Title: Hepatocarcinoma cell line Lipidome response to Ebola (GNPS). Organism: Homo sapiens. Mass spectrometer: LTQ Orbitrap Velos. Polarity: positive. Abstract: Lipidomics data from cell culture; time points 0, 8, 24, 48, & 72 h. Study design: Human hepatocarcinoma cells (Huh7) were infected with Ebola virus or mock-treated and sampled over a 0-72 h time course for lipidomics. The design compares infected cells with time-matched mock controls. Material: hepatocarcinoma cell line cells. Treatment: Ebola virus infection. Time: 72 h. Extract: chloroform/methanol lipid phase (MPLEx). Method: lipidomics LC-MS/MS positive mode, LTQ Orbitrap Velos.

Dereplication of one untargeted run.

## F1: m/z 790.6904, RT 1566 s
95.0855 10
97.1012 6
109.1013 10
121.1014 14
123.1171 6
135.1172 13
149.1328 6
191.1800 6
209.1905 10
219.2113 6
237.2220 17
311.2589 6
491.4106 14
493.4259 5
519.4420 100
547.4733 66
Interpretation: Lipid: TG 46:3 (C49H88O6, [M+NH4]+).
Annotated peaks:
- 95.0855: C7H11+
- 97.1012: C7H13+
- 109.1013: C8H13+
- 121.1014: C9H13+
- 123.1171: C9H15+
- 135.1172: C10H15+
- 149.1328: C11H17+
- 191.1800: C14H23+
- 209.1905: C14H25O+
- 219.2113: C16H27+
- 237.2220: C16H29O+
- 311.2589: C19H35O3+
- 491.4106: C31H55O4+
- 493.4259: C31H57O4+
- 519.4420: C33H59O4+
- 547.4733: C35H63O4+

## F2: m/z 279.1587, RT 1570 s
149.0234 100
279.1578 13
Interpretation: Ion C16H23O4+, likely [M+H]+ of C16H22O4; structure open. Class: Benzene and substituted derivatives. (p = 0.95).
Annotated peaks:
- 149.0234: C8H5O3+
- 279.1578: C16H23O4+ (precursor)
Possible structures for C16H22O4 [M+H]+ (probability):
- Dibutyl phthalate, CCCCOC(=O)c1ccccc1C(=O)OCCCC (0.29)
- Diisobutyl phthalate, CC(C)COC(=O)c1ccccc1C(=O)OCC(C)C (0.07)
- Octyl hydrogen phthalate, CCCCCCCCOC(=O)c1ccccc1C(=O)O (0.07)
- other (0.57)

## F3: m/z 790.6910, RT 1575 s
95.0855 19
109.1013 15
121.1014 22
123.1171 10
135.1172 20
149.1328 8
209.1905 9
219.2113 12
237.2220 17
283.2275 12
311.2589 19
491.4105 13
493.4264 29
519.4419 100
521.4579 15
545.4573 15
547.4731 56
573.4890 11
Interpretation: triacylglycerol; TG 46:3; C49H88O6; [M+NH4]+.
Annotated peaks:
- 95.0855: C7H11+
- 109.1013: C8H13+
- 121.1014: C9H13+
- 123.1171: C9H15+
- 135.1172: C10H15+
- 149.1328: C11H17+
- 209.1905: C14H25O+
- 219.2113: C16H27+
- 237.2220: C16H29O+
- 283.2275: C17H31O3+
- 311.2589: C19H35O3+
- 491.4105: C31H55O4+
- 493.4264: C31H57O4+
- 519.4419: C33H59O4+
- 521.4579: C33H61O4+
- 545.4573: C35H61O4+
- 547.4731: C35H63O4+
- 573.4890: C37H65O4+

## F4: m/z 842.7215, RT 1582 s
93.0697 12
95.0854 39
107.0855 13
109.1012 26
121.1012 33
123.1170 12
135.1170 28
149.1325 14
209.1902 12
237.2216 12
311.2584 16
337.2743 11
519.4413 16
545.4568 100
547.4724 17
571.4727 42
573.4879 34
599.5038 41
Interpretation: [M+NH4]+ of TG 50:5, C53H92O6 (rule-based lipid annotation).
Annotated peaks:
- 93.0697: C7H9+
- 95.0854: C7H11+
- 107.0855: C8H11+
- 109.1012: C8H13+
- 121.1012: C9H13+
- 123.1170: C9H15+
- 135.1170: C10H15+
- 149.1325: C11H17+
- 209.1902: C14H25O+
- 237.2216: C16H29O+
- 311.2584: C19H35O3+
- 337.2743: C21H37O3+
- 519.4413: C33H59O4+
- 545.4568: C35H61O4+
- 547.4724: C35H63O4+
- 571.4727: C37H63O4+
- 573.4879: C37H65O4+
- 599.5038: C39H67O4+

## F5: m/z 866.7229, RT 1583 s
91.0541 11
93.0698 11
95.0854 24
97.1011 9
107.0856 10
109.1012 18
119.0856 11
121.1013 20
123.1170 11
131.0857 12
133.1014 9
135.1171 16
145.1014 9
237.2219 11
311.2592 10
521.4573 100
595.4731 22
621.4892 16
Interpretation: triacylglycerol; TG 52:7; C55H92O6; [M+NH4]+.
Annotated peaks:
- 91.0541: C7H7+
- 93.0698: C7H9+
- 95.0854: C7H11+
- 97.1011: C7H13+
- 107.0856: C8H11+
- 109.1012: C8H13+
- 119.0856: C9H11+
- 121.1013: C9H13+
- 123.1170: C9H15+
- 131.0857: C10H11+
- 133.1014: C10H13+
- 135.1171: C10H15+
- 145.1014: C11H13+
- 237.2219: C16H29O+
- 311.2592: C19H35O3+
- 521.4573: C33H61O4+
- 595.4731: C39H63O4+
- 621.4892: C41H65O4+

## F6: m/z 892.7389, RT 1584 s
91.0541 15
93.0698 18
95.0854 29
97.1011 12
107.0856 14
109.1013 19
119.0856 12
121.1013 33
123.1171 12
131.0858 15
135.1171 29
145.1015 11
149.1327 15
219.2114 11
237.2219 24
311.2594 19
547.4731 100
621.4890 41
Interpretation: Level 3: TG 54:8 | C57H94O6 | [M+NH4]+. Sum composition; the individual chains are not resolved.
Annotated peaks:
- 91.0541: C7H7+
- 93.0698: C7H9+
- 95.0854: C7H11+
- 97.1011: C7H13+
- 107.0856: C8H11+
- 109.1013: C8H13+
- 119.0856: C9H11+
- 121.1013: C9H13+
- 123.1171: C9H15+
- 131.0858: C10H11+
- 135.1171: C10H15+
- 145.1015: C11H13+
- 149.1327: C11H17+
- 219.2114: C16H27+
- 237.2219: C16H29O+
- 311.2594: C19H35O3+
- 547.4731: C35H63O4+
- 621.4890: C41H65O4+

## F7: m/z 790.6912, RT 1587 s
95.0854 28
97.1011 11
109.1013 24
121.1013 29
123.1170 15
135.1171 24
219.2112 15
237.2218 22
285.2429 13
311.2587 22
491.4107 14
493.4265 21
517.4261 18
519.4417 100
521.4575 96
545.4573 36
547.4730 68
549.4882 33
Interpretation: Level 3: TG 46:3 | C49H88O6 | [M+NH4]+. Only the total of carbons and double bonds is known.
Annotated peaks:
- 95.0854: C7H11+
- 97.1011: C7H13+
- 109.1013: C8H13+
- 121.1013: C9H13+
- 123.1170: C9H15+
- 135.1171: C10H15+
- 219.2112: C16H27+
- 237.2218: C16H29O+
- 285.2429: C17H33O3+
- 311.2587: C19H35O3+
- 491.4107: C31H55O4+
- 493.4265: C31H57O4+
- 517.4261: C33H57O4+
- 519.4417: C33H59O4+
- 521.4575: C33H61O4+
- 545.4573: C35H61O4+
- 547.4730: C35H63O4+
- 549.4882: C35H65O4+

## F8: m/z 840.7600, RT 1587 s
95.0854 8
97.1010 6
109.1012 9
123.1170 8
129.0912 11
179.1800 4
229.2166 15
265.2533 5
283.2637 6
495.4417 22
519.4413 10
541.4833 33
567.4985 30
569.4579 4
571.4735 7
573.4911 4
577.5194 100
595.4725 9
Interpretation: Precursor ion composition C51H102NO7+; no structure assigned.
Annotated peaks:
- 95.0854: C7H11+
- 97.1010: C7H13+
- 109.1012: C8H13+
- 123.1170: C9H15+
- 129.0912: C7H13O2+
- 179.1800: C13H23+
- 229.2166: C14H29O2+
- 265.2533: C18H33O+
- 283.2637: C18H35O2+
- 495.4417: C31H59O4+
- 541.4833: C33H65O5+
- 567.4985: C35H67O5+

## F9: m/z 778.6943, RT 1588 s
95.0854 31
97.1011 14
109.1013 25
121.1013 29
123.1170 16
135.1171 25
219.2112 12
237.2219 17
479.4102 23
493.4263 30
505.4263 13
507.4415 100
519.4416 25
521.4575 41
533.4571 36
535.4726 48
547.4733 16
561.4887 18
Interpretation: Level 3: TG 45:2 | C48H88O6 | [M+NH4]+. Only the total of carbons and double bonds is known.
Annotated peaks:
- 95.0854: C7H11+
- 97.1011: C7H13+
- 109.1013: C8H13+
- 121.1013: C9H13+
- 123.1170: C9H15+
- 135.1171: C10H15+
- 219.2112: C16H27+
- 237.2219: C16H29O+
- 479.4102: C30H55O4+
- 493.4263: C31H57O4+
- 505.4263: C32H57O4+
- 507.4415: C32H59O4+
- 519.4416: C33H59O4+
- 521.4575: C33H61O4+
- 533.4571: C34H61O4+
- 535.4726: C34H63O4+
- 547.4733: C35H63O4+
- 561.4887: C36H65O4+

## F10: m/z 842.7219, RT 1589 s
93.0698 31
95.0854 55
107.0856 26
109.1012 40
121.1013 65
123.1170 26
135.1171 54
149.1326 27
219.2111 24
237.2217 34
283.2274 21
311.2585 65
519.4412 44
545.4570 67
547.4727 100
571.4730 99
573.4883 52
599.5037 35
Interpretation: Level 3: TG 50:5 | C53H92O6 | [M+NH4]+.
Annotated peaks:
- 93.0698: C7H9+
- 95.0854: C7H11+
- 107.0856: C8H11+
- 109.1012: C8H13+
- 121.1013: C9H13+
- 123.1170: C9H15+
- 135.1171: C10H15+
- 149.1326: C11H17+
- 219.2111: C16H27+
- 237.2217: C16H29O+
- 283.2274: C17H31O3+
- 311.2585: C19H35O3+
- 519.4412: C33H59O4+
- 545.4570: C35H61O4+
- 547.4727: C35H63O4+
- 571.4730: C37H63O4+
- 573.4883: C37H65O4+
- 599.5037: C39H67O4+

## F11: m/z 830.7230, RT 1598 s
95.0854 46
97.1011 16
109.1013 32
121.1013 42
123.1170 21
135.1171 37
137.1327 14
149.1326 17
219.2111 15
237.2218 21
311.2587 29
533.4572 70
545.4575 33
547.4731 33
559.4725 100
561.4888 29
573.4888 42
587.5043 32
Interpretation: [M+NH4]+ of TG 49:4, C52H92O6 (rule-based lipid annotation).
Annotated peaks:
- 95.0854: C7H11+
- 97.1011: C7H13+
- 109.1013: C8H13+
- 121.1013: C9H13+
- 123.1170: C9H15+
- 135.1171: C10H15+
- 137.1327: C10H17+
- 149.1326: C11H17+
- 219.2111: C16H27+
- 237.2218: C16H29O+
- 311.2587: C19H35O3+
- 533.4572: C34H61O4+
- 545.4575: C35H61O4+
- 547.4731: C35H63O4+
- 559.4725: C36H63O4+
- 561.4888: C36H65O4+
- 573.4888: C37H65O4+
- 587.5043: C38H67O4+

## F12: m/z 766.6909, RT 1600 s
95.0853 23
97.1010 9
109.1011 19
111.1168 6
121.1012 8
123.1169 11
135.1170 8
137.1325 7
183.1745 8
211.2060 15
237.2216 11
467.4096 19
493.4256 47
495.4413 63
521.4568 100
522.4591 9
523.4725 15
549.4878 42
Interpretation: Level 3: TG 44:1 | C47H88O6 | [M+NH4]+.
Annotated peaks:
- 95.0853: C7H11+
- 97.1010: C7H13+
- 109.1011: C8H13+
- 111.1168: C8H15+
- 121.1012: C9H13+
- 123.1169: C9H15+
- 135.1170: C10H15+
- 137.1325: C10H17+
- 183.1745: C12H23O+
- 211.2060: C14H27O+
- 237.2216: C16H29O+
- 467.4096: C29H55O4+
- 493.4256: C31H57O4+
- 495.4413: C31H59O4+
- 521.4568: C33H61O4+
- 523.4725: C33H63O4+
- 549.4878: C35H65O4+

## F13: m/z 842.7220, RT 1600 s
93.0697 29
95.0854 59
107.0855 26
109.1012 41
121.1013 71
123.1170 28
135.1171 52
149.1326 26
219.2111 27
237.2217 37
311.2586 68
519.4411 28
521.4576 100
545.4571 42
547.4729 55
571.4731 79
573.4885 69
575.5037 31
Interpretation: Lipid: TG 50:5 (C53H92O6, [M+NH4]+). Only the total of carbons and double bonds is known.
Annotated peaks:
- 93.0697: C7H9+
- 95.0854: C7H11+
- 107.0855: C8H11+
- 109.1012: C8H13+
- 121.1013: C9H13+
- 123.1170: C9H15+
- 135.1171: C10H15+
- 149.1326: C11H17+
- 219.2111: C16H27+
- 237.2217: C16H29O+
- 311.2586: C19H35O3+
- 519.4411: C33H59O4+
- 521.4576: C33H61O4+
- 545.4571: C35H61O4+
- 547.4729: C35H63O4+
- 571.4731: C37H63O4+
- 573.4885: C37H65O4+
- 575.5037: C37H67O4+

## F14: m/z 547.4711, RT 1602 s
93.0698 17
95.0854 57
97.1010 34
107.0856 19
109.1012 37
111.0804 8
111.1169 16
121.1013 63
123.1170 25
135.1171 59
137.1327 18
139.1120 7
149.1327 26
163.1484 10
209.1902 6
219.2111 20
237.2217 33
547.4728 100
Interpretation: Ion formula C35H63O4+; adduct and structure open. Class: Glycerolipids. (p = 0.97).
Annotated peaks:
- 93.0698: C7H9+
- 95.0854: C7H11+
- 97.1010: C7H13+
- 107.0856: C8H11+
- 109.1012: C8H13+
- 111.0804: C7H11O+
- 111.1169: C8H15+
- 121.1013: C9H13+
- 123.1170: C9H15+
- 135.1171: C10H15+
- 137.1327: C10H17+
- 139.1120: C9H15O+
- 149.1327: C11H17+
- 163.1484: C12H19+
- 209.1902: C14H25O+
- 219.2111: C16H27+
- 237.2217: C16H29O+
- 547.4728: C35H63O4+ (precursor)

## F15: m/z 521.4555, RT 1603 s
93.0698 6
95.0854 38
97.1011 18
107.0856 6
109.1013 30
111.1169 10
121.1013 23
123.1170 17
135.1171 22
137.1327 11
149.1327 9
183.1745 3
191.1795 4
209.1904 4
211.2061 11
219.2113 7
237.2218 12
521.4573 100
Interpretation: Ion formula C33H61O4+; adduct and structure open. Class: Glycerolipids. (p = 1.00).
Annotated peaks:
- 93.0698: C7H9+
- 95.0854: C7H11+
- 97.1011: C7H13+
- 107.0856: C8H11+
- 109.1013: C8H13+
- 111.1169: C8H15+
- 121.1013: C9H13+
- 123.1170: C9H15+
- 135.1171: C10H15+
- 137.1327: C10H17+
- 149.1327: C11H17+
- 183.1745: C12H23O+
- 191.1795: C14H23+
- 209.1904: C14H25O+
- 211.2061: C14H27O+
- 219.2113: C16H27+
- 237.2218: C16H29O+
- 521.4573: C33H61O4+ (precursor)

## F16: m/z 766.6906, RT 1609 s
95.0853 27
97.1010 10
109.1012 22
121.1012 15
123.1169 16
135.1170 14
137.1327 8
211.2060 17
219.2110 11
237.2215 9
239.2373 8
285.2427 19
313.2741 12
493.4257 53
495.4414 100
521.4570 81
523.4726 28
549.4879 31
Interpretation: triacylglycerol; TG 44:1; C47H88O6; [M+NH4]+.
Annotated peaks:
- 95.0853: C7H11+
- 97.1010: C7H13+
- 109.1012: C8H13+
- 121.1012: C9H13+
- 123.1169: C9H15+
- 135.1170: C10H15+
- 137.1327: C10H17+
- 211.2060: C14H27O+
- 219.2110: C16H27+
- 237.2215: C16H29O+
- 239.2373: C16H31O+
- 285.2427: C17H33O3+
- 313.2741: C19H37O3+
- 493.4257: C31H57O4+
- 495.4414: C31H59O4+
- 521.4570: C33H61O4+
- 523.4726: C33H63O4+
- 549.4879: C35H65O4+

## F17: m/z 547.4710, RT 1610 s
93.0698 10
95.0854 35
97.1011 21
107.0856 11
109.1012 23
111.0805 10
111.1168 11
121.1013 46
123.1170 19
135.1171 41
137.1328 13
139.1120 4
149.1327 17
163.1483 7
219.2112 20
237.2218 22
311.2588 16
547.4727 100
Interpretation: Ion formula C35H63O4+; adduct and structure open. Class: Glycerolipids. (p = 0.97).
Annotated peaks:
- 93.0698: C7H9+
- 95.0854: C7H11+
- 97.1011: C7H13+
- 107.0856: C8H11+
- 109.1012: C8H13+
- 111.0805: C7H11O+
- 111.1168: C8H15+
- 121.1013: C9H13+
- 123.1170: C9H15+
- 135.1171: C10H15+
- 137.1328: C10H17+
- 139.1120: C9H15O+
- 149.1327: C11H17+
- 163.1483: C12H19+
- 219.2112: C16H27+
- 237.2218: C16H29O+
- 311.2588: C19H35O3+
- 547.4727: C35H63O4+ (precursor)

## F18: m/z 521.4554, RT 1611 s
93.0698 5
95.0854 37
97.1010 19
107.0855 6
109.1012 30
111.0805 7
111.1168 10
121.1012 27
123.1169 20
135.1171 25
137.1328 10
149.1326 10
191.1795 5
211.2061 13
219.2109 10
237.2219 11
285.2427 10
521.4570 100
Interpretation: Ion formula C33H61O4+; adduct and structure open. Class: Glycerolipids. (p = 1.00).
Annotated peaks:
- 93.0698: C7H9+
- 95.0854: C7H11+
- 97.1010: C7H13+
- 107.0855: C8H11+
- 109.1012: C8H13+
- 111.0805: C7H11O+
- 111.1168: C8H15+
- 121.1012: C9H13+
- 123.1169: C9H15+
- 135.1171: C10H15+
- 137.1328: C10H17+
- 149.1326: C11H17+
- 191.1795: C14H23+
- 211.2061: C14H27O+
- 219.2109: C16H27+
- 237.2219: C16H29O+
- 285.2427: C17H33O3+
- 521.4570: C33H61O4+ (precursor)

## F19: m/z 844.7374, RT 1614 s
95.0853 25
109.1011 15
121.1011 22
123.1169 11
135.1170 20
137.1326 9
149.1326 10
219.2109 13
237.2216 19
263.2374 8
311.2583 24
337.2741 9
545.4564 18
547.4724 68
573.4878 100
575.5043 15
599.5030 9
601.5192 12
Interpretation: Level 3: TG 50:4 | C53H94O6 | [M+NH4]+.
Annotated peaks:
- 95.0853: C7H11+
- 109.1011: C8H13+
- 121.1011: C9H13+
- 123.1169: C9H15+
- 135.1170: C10H15+
- 137.1326: C10H17+
- 149.1326: C11H17+
- 219.2109: C16H27+
- 237.2216: C16H29O+
- 263.2374: C18H31O+
- 311.2583: C19H35O3+
- 337.2741: C21H37O3+
- 545.4564: C35H61O4+
- 547.4724: C35H63O4+
- 573.4878: C37H65O4+
- 575.5043: C37H67O4+
- 599.5030: C39H67O4+
- 601.5192: C39H69O4+

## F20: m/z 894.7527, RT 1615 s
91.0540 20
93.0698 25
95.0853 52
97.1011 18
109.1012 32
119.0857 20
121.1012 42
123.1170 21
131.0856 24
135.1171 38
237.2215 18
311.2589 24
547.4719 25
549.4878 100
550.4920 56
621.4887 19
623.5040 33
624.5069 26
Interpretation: triacylglycerol; TG 54:7; C57H96O6; [M+NH4]+. Only the total of carbons and double bonds is known.
Annotated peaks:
- 91.0540: C7H7+
- 93.0698: C7H9+
- 95.0853: C7H11+
- 97.1011: C7H13+
- 109.1012: C8H13+
- 119.0857: C9H11+
- 121.1012: C9H13+
- 123.1170: C9H15+
- 131.0856: C10H11+
- 135.1171: C10H15+
- 237.2215: C16H29O+
- 311.2589: C19H35O3+
- 547.4719: C35H63O4+
- 549.4878: C35H65O4+
- 621.4887: C41H65O4+
- 623.5040: C41H67O4+

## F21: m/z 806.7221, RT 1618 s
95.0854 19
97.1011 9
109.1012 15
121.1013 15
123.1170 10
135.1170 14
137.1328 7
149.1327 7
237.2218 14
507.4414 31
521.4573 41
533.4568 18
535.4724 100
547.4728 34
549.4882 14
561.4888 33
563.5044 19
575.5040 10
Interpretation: [M+NH4]+ of TG 47:2, C50H92O6 (rule-based lipid annotation). Sum composition; the individual chains are not resolved.
Annotated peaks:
- 95.0854: C7H11+
- 97.1011: C7H13+
- 109.1012: C8H13+
- 121.1013: C9H13+
- 123.1170: C9H15+
- 135.1170: C10H15+
- 137.1328: C10H17+
- 149.1327: C11H17+
- 237.2218: C16H29O+
- 507.4414: C32H59O4+
- 521.4573: C33H61O4+
- 533.4568: C34H61O4+
- 535.4724: C34H63O4+
- 547.4728: C35H63O4+
- 549.4882: C35H65O4+
- 561.4888: C36H65O4+
- 563.5044: C36H67O4+
- 575.5040: C37H67O4+

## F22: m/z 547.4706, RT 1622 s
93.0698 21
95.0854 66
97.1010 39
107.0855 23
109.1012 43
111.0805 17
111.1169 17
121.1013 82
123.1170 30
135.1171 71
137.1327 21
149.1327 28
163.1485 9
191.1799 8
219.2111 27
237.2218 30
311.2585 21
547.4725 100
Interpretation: Ion formula C35H63O4+; adduct and structure open. Class: Glycerolipids. (p = 0.97).
Annotated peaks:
- 93.0698: C7H9+
- 95.0854: C7H11+
- 97.1010: C7H13+
- 107.0855: C8H11+
- 109.1012: C8H13+
- 111.0805: C7H11O+
- 111.1169: C8H15+
- 121.1013: C9H13+
- 123.1170: C9H15+
- 135.1171: C10H15+
- 137.1327: C10H17+
- 149.1327: C11H17+
- 163.1485: C12H19+
- 191.1799: C14H23+
- 219.2111: C16H27+
- 237.2218: C16H29O+
- 311.2585: C19H35O3+
- 547.4725: C35H63O4+ (precursor)

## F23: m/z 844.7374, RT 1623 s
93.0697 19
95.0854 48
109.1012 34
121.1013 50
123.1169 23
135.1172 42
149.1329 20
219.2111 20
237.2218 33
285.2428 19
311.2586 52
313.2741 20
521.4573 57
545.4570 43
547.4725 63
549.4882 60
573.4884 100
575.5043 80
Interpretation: Lipid: TG 50:4 (C53H94O6, [M+NH4]+).
Annotated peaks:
- 93.0697: C7H9+
- 95.0854: C7H11+
- 109.1012: C8H13+
- 121.1013: C9H13+
- 123.1169: C9H15+
- 135.1172: C10H15+
- 149.1329: C11H17+
- 219.2111: C16H27+
- 237.2218: C16H29O+
- 285.2428: C17H33O3+
- 311.2586: C19H35O3+
- 313.2741: C19H37O3+
- 521.4573: C33H61O4+
- 545.4570: C35H61O4+
- 547.4725: C35H63O4+
- 549.4882: C35H65O4+
- 573.4884: C37H65O4+
- 575.5043: C37H67O4+

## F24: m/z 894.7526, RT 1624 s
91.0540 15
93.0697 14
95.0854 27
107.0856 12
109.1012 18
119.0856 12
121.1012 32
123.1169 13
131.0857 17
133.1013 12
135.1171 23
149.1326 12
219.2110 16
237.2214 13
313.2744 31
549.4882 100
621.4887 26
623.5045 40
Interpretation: Level 3: TG 54:7 | C57H96O6 | [M+NH4]+. Sum composition; the individual chains are not resolved.
Annotated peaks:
- 91.0540: C7H7+
- 93.0697: C7H9+
- 95.0854: C7H11+
- 107.0856: C8H11+
- 109.1012: C8H13+
- 119.0856: C9H11+
- 121.1012: C9H13+
- 123.1169: C9H15+
- 131.0857: C10H11+
- 133.1013: C10H13+
- 135.1171: C10H15+
- 149.1326: C11H17+
- 219.2110: C16H27+
- 237.2214: C16H29O+
- 313.2744: C19H37O3+
- 549.4882: C35H65O4+
- 621.4887: C41H65O4+
- 623.5045: C41H67O4+

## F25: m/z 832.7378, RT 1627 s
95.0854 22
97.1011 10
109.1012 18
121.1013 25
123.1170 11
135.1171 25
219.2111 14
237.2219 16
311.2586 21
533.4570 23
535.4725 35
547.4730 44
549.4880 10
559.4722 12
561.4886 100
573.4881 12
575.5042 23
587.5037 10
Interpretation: Level 3: TG 49:3 | C52H94O6 | [M+NH4]+.
Annotated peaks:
- 95.0854: C7H11+
- 97.1011: C7H13+
- 109.1012: C8H13+
- 121.1013: C9H13+
- 123.1170: C9H15+
- 135.1171: C10H15+
- 219.2111: C16H27+
- 237.2219: C16H29O+
- 311.2586: C19H35O3+
- 533.4570: C34H61O4+
- 535.4725: C34H63O4+
- 547.4730: C35H63O4+
- 549.4880: C35H65O4+
- 559.4722: C36H63O4+
- 561.4886: C36H65O4+
- 573.4881: C37H65O4+
- 575.5042: C37H67O4+
- 587.5037: C38H67O4+

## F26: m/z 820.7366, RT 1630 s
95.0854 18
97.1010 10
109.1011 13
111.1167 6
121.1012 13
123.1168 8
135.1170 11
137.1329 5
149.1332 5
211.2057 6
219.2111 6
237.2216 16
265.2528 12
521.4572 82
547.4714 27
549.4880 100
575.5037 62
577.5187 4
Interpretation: Lipid: TG 48:2 (C51H94O6, [M+NH4]+).
Annotated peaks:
- 95.0854: C7H11+
- 97.1010: C7H13+
- 109.1011: C8H13+
- 111.1167: C8H15+
- 121.1012: C9H13+
- 123.1168: C9H15+
- 135.1170: C10H15+
- 137.1329: C10H17+
- 149.1332: C11H17+
- 211.2057: C14H27O+
- 219.2111: C16H27+
- 237.2216: C16H29O+
- 265.2528: C18H33O+
- 521.4572: C33H61O4+
- 547.4714: C35H63O4+
- 549.4880: C35H65O4+
- 575.5037: C37H67O4+
- 577.5187: C37H69O4+

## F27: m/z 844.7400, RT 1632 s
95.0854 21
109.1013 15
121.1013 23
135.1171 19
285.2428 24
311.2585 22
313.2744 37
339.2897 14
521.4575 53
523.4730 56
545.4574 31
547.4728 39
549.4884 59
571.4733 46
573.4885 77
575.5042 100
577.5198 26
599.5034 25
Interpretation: [M+NH4]+ of TG 50:4, C53H94O6 (rule-based lipid annotation). Only the total of carbons and double bonds is known.
Annotated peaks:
- 95.0854: C7H11+
- 109.1013: C8H13+
- 121.1013: C9H13+
- 135.1171: C10H15+
- 285.2428: C17H33O3+
- 311.2585: C19H35O3+
- 313.2744: C19H37O3+
- 339.2897: C21H39O3+
- 521.4575: C33H61O4+
- 523.4730: C33H63O4+
- 545.4574: C35H61O4+
- 547.4728: C35H63O4+
- 549.4884: C35H65O4+
- 571.4733: C37H63O4+
- 573.4885: C37H65O4+
- 575.5042: C37H67O4+
- 577.5198: C37H69O4+
- 599.5034: C39H67O4+

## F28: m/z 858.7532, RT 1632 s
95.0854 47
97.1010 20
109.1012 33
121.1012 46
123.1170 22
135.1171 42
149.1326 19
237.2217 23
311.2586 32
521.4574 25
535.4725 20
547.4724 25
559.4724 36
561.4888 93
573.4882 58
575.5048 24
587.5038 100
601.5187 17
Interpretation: Lipid: TG 51:4 (C54H96O6, [M+NH4]+).
Annotated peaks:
- 95.0854: C7H11+
- 97.1010: C7H13+
- 109.1012: C8H13+
- 121.1012: C9H13+
- 123.1170: C9H15+
- 135.1171: C10H15+
- 149.1326: C11H17+
- 237.2217: C16H29O+
- 311.2586: C19H35O3+
- 521.4574: C33H61O4+
- 535.4725: C34H63O4+
- 547.4724: C35H63O4+
- 559.4724: C36H63O4+
- 561.4888: C36H65O4+
- 573.4882: C37H65O4+
- 575.5048: C37H67O4+
- 587.5038: C38H67O4+
- 601.5187: C39H69O4+

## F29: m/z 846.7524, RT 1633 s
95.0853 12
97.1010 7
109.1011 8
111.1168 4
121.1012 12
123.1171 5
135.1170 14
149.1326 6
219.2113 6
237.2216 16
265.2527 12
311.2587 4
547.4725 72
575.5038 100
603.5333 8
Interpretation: [M+NH4]+ of TG 50:3, C53H96O6 (rule-based lipid annotation).
Annotated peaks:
- 95.0853: C7H11+
- 97.1010: C7H13+
- 109.1011: C8H13+
- 111.1168: C8H15+
- 121.1012: C9H13+
- 123.1171: C9H15+
- 135.1170: C10H15+
- 149.1326: C11H17+
- 219.2113: C16H27+
- 237.2216: C16H29O+
- 265.2527: C18H33O+
- 311.2587: C19H35O3+
- 547.4725: C35H63O4+
- 575.5038: C37H67O4+
- 603.5333: C39H71O4+
